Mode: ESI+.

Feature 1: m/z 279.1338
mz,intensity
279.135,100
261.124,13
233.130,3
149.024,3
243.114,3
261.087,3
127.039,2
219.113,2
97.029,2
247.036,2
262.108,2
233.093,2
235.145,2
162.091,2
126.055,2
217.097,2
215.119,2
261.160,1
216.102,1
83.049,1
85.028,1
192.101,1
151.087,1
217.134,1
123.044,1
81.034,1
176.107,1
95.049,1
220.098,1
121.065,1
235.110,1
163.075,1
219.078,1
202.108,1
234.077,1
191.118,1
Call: The ion is C14H19N2O4+. tR 115 s.
Peaks: 279.135 C14H19N2O4+ precursor | 262.108 C14H16NO4+ (NH3 lost) | 261.124 C14H17N2O3+ (H2O lost) | 243.114 C14H15N2O2+ (2 H2O lost) | 235.145 C13H19N2O2+ (CO2 lost) | 234.077 C12H12NO4+ (C2H7N lost) | 233.093 C12H13N2O3+ (C2H6O lost) | 219.113 C12H15N2O2+ (C2H4O2 lost) | 217.134 C13H17N2O+ (CH2O3 lost) | 217.097 C12H13N2O2+ (C2H6O2 lost) | 216.102 C13H14NO2+ (CH5NO2 lost) | 215.119 C13H15N2O+ (CH2O2 + H2O lost) | 202.108 C9H16NO4+ (C5H3N lost) | 192.101 C11H14NO2+ (C3H5NO2 lost) | 191.118 C11H15N2O+ (C3H4O3 lost) | 176.107 C11H14NO+ (C3H5NO3 lost) | 163.075 C10H11O2+ (C4H8N2O2 lost) | 162.091 C10H12NO+ (C4H7NO3 lost) | 151.087 C8H11N2O+ (C6H8O3 lost) | 149.024 C8H5O3+ (C6H14N2O lost) | 127.039 C6H7O3+ (C8H12N2O lost) | 126.055 C6H8NO2+ (C8H11NO2 lost) | 123.044 C7H7O2+ (C7H12N2O2 lost) | 121.065 C8H9O+ (C6H10N2O3 lost) | 97.029 C5H5O2+ (C9H14N2O2 lost) | 95.049 C6H7O+ (C8H12N2O3 lost) | 85.028 C4H5O2+ (C10H14N2O2 lost) | 83.049 C5H7O+ (C9H12N2O3 lost) | 81.034 C5H5O+ (C9H14N2O3 lost)

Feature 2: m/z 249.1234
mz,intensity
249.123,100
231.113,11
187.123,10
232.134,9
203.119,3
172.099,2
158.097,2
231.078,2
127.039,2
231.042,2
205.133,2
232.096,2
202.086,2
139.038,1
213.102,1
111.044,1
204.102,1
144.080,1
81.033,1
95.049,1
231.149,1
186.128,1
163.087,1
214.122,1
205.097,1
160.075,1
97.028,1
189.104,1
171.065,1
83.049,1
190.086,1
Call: The ion is C13H17N2O3+. tR 115 s.
Peaks: 249.123 C13H17N2O3+ precursor | 232.096 C13H14NO3+ (NH3 lost) | 231.113 C13H15N2O2+ (H2O lost) | 213.102 C13H13N2O+ (2 H2O lost) | 205.133 C12H17N2O+ (CO2 lost) | 205.097 C11H13N2O2+ (C2H4O lost) | 204.102 C12H14NO2+ (CH3NO lost) | 202.086 C12H12NO2+ (CH5NO lost) | 190.086 C11H12NO2+ (C2H5NO lost) | 187.123 C12H15N2+ (CH2O3 lost) | 172.099 C11H12N2+• | 163.087 C9H11N2O+ (C4H6O2 lost) | 160.075 C10H10NO+ (C3H7NO2 lost) | 158.097 C11H12N+ (C2H5NO3 lost) | 144.080 C10H10N+ (C3H7NO3 lost) | 139.038 C7H7O3+ (C6H10N2 lost) | 127.039 C6H7O3+ (C7H10N2 lost) | 111.044 C6H7O2+ (C7H10N2O lost) | 97.028 C5H5O2+ (C8H12N2O lost) | 95.049 C6H7O+ (C7H10N2O2 lost) | 83.049 C5H7O+ (C8H10N2O2 lost) | 81.033 C5H5O+ (C8H12N2O2 lost)

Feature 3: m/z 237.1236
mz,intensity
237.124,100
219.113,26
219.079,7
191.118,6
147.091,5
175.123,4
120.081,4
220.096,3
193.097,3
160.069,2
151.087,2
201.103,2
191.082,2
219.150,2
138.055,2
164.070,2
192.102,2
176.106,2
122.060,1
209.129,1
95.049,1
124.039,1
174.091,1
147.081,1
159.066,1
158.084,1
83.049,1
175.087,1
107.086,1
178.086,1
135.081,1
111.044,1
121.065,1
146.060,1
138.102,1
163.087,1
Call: Ion formula probably C12H17N2O3+. tR 113 s.
Peaks: 237.124 C12H17N2O3+ precursor | 220.096 C12H14NO3+ (NH3 lost) | 219.113 C12H15N2O2+ (H2O lost) | 209.129 C11H17N2O2+ (CO lost) | 201.103 C12H13N2O+ (2 H2O lost) | 193.097 C10H13N2O2+ (C2H4O lost) | 192.102 C11H14NO2+ (CH3NO lost) | 191.118 C11H15N2O+ (CH2O2 lost) | 191.082 C10H11N2O2+ (C2H6O lost) | 175.123 C11H15N2+ (CH2O3 lost) | 174.091 C11H12NO+ (CH5NO2 lost) | 164.070 C9H10NO2+ (C3H7NO lost) | 151.087 C8H11N2O+ (C4H6O2 lost) | 147.091 C9H11N2+ (C3H6O3 lost) | 138.055 C7H8NO2+ (C5H9NO lost) | 124.039 C6H6NO2+ (C6H11NO lost) | 122.060 C7H8NO+ (C5H9NO2 lost) | 120.081 C8H10N+ (C4H7NO3 lost) | 95.049 C6H7O+ (C6H10N2O2 lost)

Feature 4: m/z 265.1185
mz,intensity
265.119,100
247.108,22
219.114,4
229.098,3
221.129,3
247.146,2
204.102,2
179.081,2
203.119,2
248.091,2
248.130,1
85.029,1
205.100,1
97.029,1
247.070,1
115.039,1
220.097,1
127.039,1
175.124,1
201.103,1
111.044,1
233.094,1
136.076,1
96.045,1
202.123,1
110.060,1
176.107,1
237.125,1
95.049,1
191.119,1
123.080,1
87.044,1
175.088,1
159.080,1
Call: Ion C13H17N2O4+, likely [M+H]+ of C13H16N2O4; structure open. tR 109 s.
Peaks: 265.119 C13H17N2O4+ precursor | 248.091 C13H14NO4+ (NH3 lost) | 247.108 C13H15N2O3+ (H2O lost) | 229.098 C13H13N2O2+ (2 H2O lost) | 221.129 C12H17N2O2+ (CO2 lost) | 204.102 C12H14NO2+ (CH3NO2 lost) | 203.119 C12H15N2O+ (CH2O3 lost) | 179.081 C9H11N2O2+ (C4H6O2 lost) | 85.029 C4H5O2+ (C9H12N2O2 lost)

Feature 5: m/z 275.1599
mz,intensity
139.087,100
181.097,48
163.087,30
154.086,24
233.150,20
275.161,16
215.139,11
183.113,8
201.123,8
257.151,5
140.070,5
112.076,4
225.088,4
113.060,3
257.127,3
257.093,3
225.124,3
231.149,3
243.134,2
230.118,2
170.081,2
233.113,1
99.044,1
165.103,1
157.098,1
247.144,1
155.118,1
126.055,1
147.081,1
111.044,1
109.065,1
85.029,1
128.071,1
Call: The ion is C12H23N2O5+. tR 103 s.
Peaks: 275.161 C12H23N2O5+ precursor | 233.150 C10H21N2O4+ (C2H2O lost) | 215.139 C10H19N2O3+ (C2H4O2 lost) | 201.123 C9H17N2O3+ (C3H6O2 lost) | 183.113 C9H15N2O2+ (C3H8O3 lost) | 181.097 C9H13N2O2+ (C3H10O3 lost) | 163.087 C9H11N2O+ (C3H12O4 lost) | 154.086 C8H12NO2+ (C4H11NO3 lost) | 140.070 C7H10NO2+ (C5H13NO3 lost) | 139.087 C7H11N2O+ (C5H12O4 lost)

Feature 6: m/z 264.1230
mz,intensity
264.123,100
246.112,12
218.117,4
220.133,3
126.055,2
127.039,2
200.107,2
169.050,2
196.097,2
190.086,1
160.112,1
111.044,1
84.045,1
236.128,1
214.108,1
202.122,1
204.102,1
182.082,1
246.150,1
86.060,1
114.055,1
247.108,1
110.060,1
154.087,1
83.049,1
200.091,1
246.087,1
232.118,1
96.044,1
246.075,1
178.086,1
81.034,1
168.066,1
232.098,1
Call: The ion is C14H18NO4+. tR 109 s.
Peaks: 264.123 C14H18NO4+ precursor | 246.112 C14H16NO3+ (H2O lost) | 236.128 C13H18NO3+ (CO lost) | 232.098 C13H14NO3+ (CH4O lost) | 220.133 C13H18NO2+ (CO2 lost) | 218.117 C13H16NO2+ (CH2O2 lost) | 214.108 C10H16NO4+ (C4H2 lost) | 204.102 C12H14NO2+ (C2H4O2 lost) | 202.122 C13H16NO+ (CH2O3 lost) | 200.107 C13H14NO+ (CH2O2 + H2O lost) | 196.097 C10H14NO3+ (C4H4O lost) | 190.086 C11H12NO2+ (C3H6O2 lost) | 182.082 C9H12NO3+ (C5H6O lost) | 178.086 C10H12NO2+ (C4H6O2 lost) | 169.050 C8H9O4+ (C6H9N lost) | 168.066 C8H10NO3+ (C6H8O lost) | 160.112 C11H14N+ (C3H4O4 lost) | 154.087 C8H12NO2+ (C6H6O2 lost) | 127.039 C6H7O3+ (C8H11NO lost) | 126.055 C6H8NO2+ (C8H10O2 lost) | 114.055 C5H8NO2+ (C9H10O2 lost) | 111.044 C6H7O2+ (C8H11NO2 lost) | 110.060 C6H8NO+ (C8H10O3 lost) | 96.044 C5H6NO+ (C9H12O3 lost) | 86.060 C4H8NO+ (C10H10O3 lost) | 84.045 C4H6NO+ (C10H12O3 lost) | 83.049 C5H7O+ (C9H11NO3 lost) | 81.034 C5H5O+ (C9H13NO3 lost)

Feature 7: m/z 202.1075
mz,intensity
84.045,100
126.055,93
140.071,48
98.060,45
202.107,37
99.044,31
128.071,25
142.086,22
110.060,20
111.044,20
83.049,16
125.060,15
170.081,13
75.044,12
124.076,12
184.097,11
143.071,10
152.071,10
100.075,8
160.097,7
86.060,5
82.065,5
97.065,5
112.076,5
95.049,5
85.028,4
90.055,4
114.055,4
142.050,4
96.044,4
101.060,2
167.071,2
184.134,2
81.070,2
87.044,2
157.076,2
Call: The ion is C9H16NO4+. tR 108 s.
Peaks: 202.107 C9H16NO4+ precursor | 184.097 C9H14NO3+ (H2O lost) | 170.081 C8H12NO3+ (CH4O lost) | 160.097 C7H14NO3+ (C2H2O lost) | 152.071 C8H10NO2+ (CH6O2 lost) | 143.071 C7H11O3+ (C2H5NO lost) | 142.086 C7H12NO2+ (C2H4O2 lost) | 140.071 C7H10NO2+ (C2H6O2 lost) | 128.071 C6H10NO2+ (C3H6O2 lost) | 126.055 C6H8NO2+ (C3H8O2 lost) | 125.060 C7H9O2+ (C2H7NO2 lost) | 124.076 C7H10NO+ (C2H6O3 lost) | 114.055 C5H8NO2+ (C4H8O2 lost) | 112.076 C6H10NO+ (C3H6O3 lost) | 111.044 C6H7O2+ (C3H9NO2 lost) | 110.060 C6H8NO+ (C3H8O3 lost) | 100.075 C5H10NO+ (C4H6O3 lost) | 99.044 C5H7O2+ (C4H9NO2 lost) | 98.060 C5H8NO+ (C4H8O3 lost) | 97.065 C6H9O+ (C3H7NO3 lost) | 95.049 C6H7O+ (C3H9NO3 lost) | 90.055 C3H8NO2+ (C6H8O2 lost) | 86.060 C4H8NO+ (C5H8O3 lost) | 85.028 C4H5O2+ (C5H11NO2 lost) | 84.045 C4H6NO+ (C5H10O3 lost) | 83.049 C5H7O+ (C4H9NO3 lost) | 82.065 C5H8N+ (C4H8O4 lost) | 75.044 C3H7O2+ (C6H9NO2 lost)

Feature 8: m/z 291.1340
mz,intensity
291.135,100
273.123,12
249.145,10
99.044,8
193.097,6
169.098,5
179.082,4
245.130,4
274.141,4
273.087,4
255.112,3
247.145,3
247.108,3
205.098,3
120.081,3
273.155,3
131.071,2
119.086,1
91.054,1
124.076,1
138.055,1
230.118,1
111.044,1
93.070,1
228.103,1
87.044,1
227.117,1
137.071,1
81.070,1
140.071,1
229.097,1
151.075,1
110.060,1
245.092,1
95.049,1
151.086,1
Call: The ion is C15H19N2O4+. tR 113 s.
Peaks: 291.135 C15H19N2O4+ precursor | 273.123 C15H17N2O3+ (H2O lost) | 255.112 C15H15N2O2+ (2 H2O lost) | 247.145 C14H19N2O2+ (CO2 lost) | 247.108 C13H15N2O3+ (C2H4O lost) | 245.092 C13H13N2O3+ (C2H6O lost) | 230.118 C14H16NO2+ (CH3NO2 lost) | 229.097 C13H13N2O2+ (C2H6O2 lost) | 227.117 C14H15N2O+ (CH2O2 + H2O lost) | 205.098 C11H13N2O2+ (C4H6O2 lost) | 193.097 C10H13N2O2+ (C5H6O2 lost) | 179.082 C9H11N2O2+ (C6H8O2 lost) | 169.098 C8H13N2O2+ (C7H6O2 lost) | 151.086 C8H11N2O+ (C7H8O3 lost) | 151.075 C9H11O2+ (C6H8N2O2 lost) | 140.071 C7H10NO2+ (C8H9NO2 lost) | 138.055 C7H8NO2+ (C8H11NO2 lost) | 137.071 C7H9N2O+ (C8H10O3 lost) | 131.071 C6H11O3+ (C9H8N2O lost) | 124.076 C7H10NO+ (C8H9NO3 lost) | 120.081 C8H10N+ (C7H9NO4 lost) | 119.086 C9H11+ (C6H8N2O4 lost) | 111.044 C6H7O2+ (C9H12N2O2 lost) | 110.060 C6H8NO+ (C9H11NO3 lost) | 99.044 C5H7O2+ (C10H12N2O2 lost) | 95.049 C6H7O+ (C9H12N2O3 lost) | 93.070 C7H9+ (C8H10N2O4 lost) | 91.054 C7H7+ | 87.044 C4H7O2+ | 81.070 C6H9+

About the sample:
Source given for the study: environmental samples
Acquired on: Q Exactive
Preparation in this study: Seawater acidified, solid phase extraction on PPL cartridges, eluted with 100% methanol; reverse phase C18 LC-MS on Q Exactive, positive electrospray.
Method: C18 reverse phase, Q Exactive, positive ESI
Extract: solid phase extraction (PPL), methanol
Material: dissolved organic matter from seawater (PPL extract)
Study: Lab ETNP 2017 and 2018
Keywords: DOM, marine metabolomes
Accession: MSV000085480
